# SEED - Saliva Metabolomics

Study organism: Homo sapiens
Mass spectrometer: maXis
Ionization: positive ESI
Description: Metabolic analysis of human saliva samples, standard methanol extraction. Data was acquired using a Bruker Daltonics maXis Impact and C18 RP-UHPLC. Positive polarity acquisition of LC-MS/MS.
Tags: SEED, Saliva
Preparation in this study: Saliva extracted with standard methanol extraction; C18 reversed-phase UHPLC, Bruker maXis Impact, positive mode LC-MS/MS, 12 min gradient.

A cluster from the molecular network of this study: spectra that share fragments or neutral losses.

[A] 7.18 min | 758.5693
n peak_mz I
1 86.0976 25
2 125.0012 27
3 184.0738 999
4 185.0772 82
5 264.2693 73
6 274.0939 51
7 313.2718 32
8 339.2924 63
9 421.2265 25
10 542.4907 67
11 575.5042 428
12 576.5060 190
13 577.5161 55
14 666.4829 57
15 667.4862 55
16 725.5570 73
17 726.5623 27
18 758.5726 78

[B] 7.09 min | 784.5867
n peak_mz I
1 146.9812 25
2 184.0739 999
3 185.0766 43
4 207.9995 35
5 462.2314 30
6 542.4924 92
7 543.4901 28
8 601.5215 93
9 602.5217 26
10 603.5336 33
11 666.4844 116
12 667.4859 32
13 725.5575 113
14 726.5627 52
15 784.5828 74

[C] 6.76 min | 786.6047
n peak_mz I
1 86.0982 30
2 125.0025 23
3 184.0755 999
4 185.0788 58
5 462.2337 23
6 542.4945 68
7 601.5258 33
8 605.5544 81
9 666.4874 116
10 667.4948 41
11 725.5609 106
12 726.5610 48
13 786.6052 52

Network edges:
C - B: 2.0180 (+H2)
B - A: 26.0173 (+C2H2)

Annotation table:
C: Level 3: PC 36:2 | C44H84NO8P | [M+H]+.
B: C44H83NO8P+; most likely C44H82NO8P as [M+H]+. No structure assigned. Class: Glycerophospholipids.
A: phosphatidylcholine; PC 34:2; C42H80NO8P; [M+H]+.
